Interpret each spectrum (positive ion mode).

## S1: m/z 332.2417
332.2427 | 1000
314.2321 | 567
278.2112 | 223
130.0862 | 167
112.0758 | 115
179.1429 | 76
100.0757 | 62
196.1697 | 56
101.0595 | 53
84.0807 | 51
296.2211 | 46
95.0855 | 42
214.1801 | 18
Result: Ion C17H34NO5+, likely [M+H]+ of C17H33NO5; structure open. Class: Fatty Acyls. Retention time: 3.7 min.
Peak formulas, by exact mass: 84.0807 = C5H10N+; 95.0855 = C7H11+; 100.0757 = C5H10NO+; 101.0595 = C5H9O2+; 112.0758 = C6H10NO+; 130.0862 = C6H12NO2+; 179.1429 = C12H19O+; 196.1697 = C12H22NO+; 278.2112 = C17H28NO2+; 296.2211 = C17H30NO3+; 314.2321 = C17H32NO4+; 332.2427 = C17H34NO5+ (precursor)

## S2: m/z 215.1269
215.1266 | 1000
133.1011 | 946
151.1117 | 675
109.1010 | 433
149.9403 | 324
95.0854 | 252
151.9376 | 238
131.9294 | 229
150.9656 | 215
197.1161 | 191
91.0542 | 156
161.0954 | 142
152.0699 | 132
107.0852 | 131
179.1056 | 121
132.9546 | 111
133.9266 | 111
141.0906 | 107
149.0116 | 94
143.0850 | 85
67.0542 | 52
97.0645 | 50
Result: Ion C11H19O4+, likely [M+H]+ of C11H18O4; structure open. Retention time: 3.5 min.
Peak formulas, by exact mass: 67.0542 = C5H7+; 91.0542 = C7H7+; 95.0854 = C7H11+; 97.0645 = C6H9O+; 107.0852 = C8H11+; 109.1010 = C8H13+; 133.1011 = C10H13+; 141.0906 = C8H13O2+; 143.0850 = C11H11+; 151.1117 = C10H15O+; 161.0954 = C11H13O+; 215.1266 = C11H19O4+ (precursor)

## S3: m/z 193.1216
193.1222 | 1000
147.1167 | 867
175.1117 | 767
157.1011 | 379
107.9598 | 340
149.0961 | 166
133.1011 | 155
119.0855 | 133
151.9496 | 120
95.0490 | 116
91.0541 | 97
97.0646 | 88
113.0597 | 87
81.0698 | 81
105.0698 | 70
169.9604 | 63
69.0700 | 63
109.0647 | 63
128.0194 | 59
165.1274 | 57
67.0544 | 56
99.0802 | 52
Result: Composition C12H17O2+; not identified further. Retention time: 3.7 min.
Peak formulas, by exact mass: 67.0544 = C5H7+; 69.0700 = C5H9+; 81.0698 = C6H9+; 91.0541 = C7H7+; 95.0490 = C6H7O+; 97.0646 = C6H9O+; 99.0802 = C6H11O+; 105.0698 = C8H9+; 109.0647 = C7H9O+; 113.0597 = C6H9O2+; 119.0855 = C9H11+; 133.1011 = C10H13+; 147.1167 = C11H15+; 149.0961 = C10H13O+; 157.1011 = C12H13+; 165.1274 = C11H17O+; 175.1117 = C12H15O+; 193.1222 = C12H17O2+ (precursor)

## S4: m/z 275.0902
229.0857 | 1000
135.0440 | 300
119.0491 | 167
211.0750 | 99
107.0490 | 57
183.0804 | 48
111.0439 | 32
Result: Ion C15H15O5+, likely [M+H]+ of C15H14O5; structure open. Class: Stilbenes. Retention time: 3.6 min.
Peak formulas, by exact mass: 107.0490 = C7H7O+; 119.0491 = C8H7O+; 135.0440 = C8H7O2+; 183.0804 = C13H11O+; 211.0750 = C14H11O2+; 229.0857 = C14H13O3+

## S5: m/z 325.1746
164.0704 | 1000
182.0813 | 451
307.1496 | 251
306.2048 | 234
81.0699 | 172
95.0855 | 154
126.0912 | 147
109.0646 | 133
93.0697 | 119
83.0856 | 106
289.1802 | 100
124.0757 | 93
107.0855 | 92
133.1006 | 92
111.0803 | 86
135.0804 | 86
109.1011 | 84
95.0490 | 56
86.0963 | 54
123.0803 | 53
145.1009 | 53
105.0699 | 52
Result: Composition C16H25N2O5+; not identified further. This ion alone may not settle the call. Retention time: 3.7 min.
Peak formulas, by exact mass: 81.0699 = C6H9+; 83.0856 = C6H11+; 86.0963 = C5H12N+; 93.0697 = C7H9+; 95.0490 = C6H7O+; 95.0855 = C7H11+; 105.0699 = C8H9+; 107.0855 = C8H11+; 109.0646 = C7H9O+; 109.1011 = C8H13+; 111.0803 = C7H11O+; 123.0803 = C8H11O+; 124.0757 = C7H10NO+; 126.0912 = C7H12NO+; 133.1006 = C10H13+; 135.0804 = C9H11O+; 145.1009 = C11H13+; 164.0704 = C9H10NO2+; 182.0813 = C9H12NO3+

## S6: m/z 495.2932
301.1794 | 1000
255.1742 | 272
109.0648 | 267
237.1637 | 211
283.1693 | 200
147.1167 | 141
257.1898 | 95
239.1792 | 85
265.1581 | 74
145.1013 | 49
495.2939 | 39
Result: Composition C27H43O8+; not identified further. Retention time: 3.7 min.
Peak formulas, by exact mass: 109.0648 = C7H9O+; 145.1013 = C11H13+; 147.1167 = C11H15+; 237.1637 = C18H21+; 239.1792 = C18H23+; 255.1742 = C18H23O+; 257.1898 = C18H25O+; 265.1581 = C19H21O+; 301.1794 = C19H25O3+; 495.2939 = C27H43O8+ (precursor)

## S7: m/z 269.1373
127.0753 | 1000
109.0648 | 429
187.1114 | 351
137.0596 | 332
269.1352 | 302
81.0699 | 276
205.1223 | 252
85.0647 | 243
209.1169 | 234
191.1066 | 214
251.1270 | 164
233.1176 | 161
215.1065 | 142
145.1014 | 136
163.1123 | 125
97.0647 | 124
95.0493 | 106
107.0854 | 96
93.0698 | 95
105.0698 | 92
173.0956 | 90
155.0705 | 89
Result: Composition C14H21O5+; not identified further. Retention time: 3.6 min.
Peak formulas, by exact mass: 81.0699 = C6H9+; 85.0647 = C5H9O+; 93.0698 = C7H9+; 95.0493 = C6H7O+; 97.0647 = C6H9O+; 105.0698 = C8H9+; 107.0854 = C8H11+; 109.0648 = C7H9O+; 127.0753 = C7H11O2+; 137.0596 = C8H9O2+; 145.1014 = C11H13+; 155.0705 = C8H11O3+; 163.1123 = C11H15O+; 173.0956 = C12H13O+; 187.1114 = C13H15O+; 191.1066 = C12H15O2+; 205.1223 = C13H17O2+; 209.1169 = C12H17O3+; 215.1065 = C14H15O2+; 233.1176 = C14H17O3+; 251.1270 = C14H19O4+; 269.1352 = C14H21O5+ (precursor)

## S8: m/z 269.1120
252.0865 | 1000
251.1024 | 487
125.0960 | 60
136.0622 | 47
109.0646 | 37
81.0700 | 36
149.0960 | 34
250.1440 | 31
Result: Composition C12H17N2O5+; not identified further. Retention time: 3.7 min.
Peak formulas, by exact mass: 125.0960 = C8H13O+; 251.1024 = C12H15N2O4+; 252.0865 = C12H14NO5+

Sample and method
Organism: Equus quagga boehmi
Mass spectrometer: Q Exactive
Preparation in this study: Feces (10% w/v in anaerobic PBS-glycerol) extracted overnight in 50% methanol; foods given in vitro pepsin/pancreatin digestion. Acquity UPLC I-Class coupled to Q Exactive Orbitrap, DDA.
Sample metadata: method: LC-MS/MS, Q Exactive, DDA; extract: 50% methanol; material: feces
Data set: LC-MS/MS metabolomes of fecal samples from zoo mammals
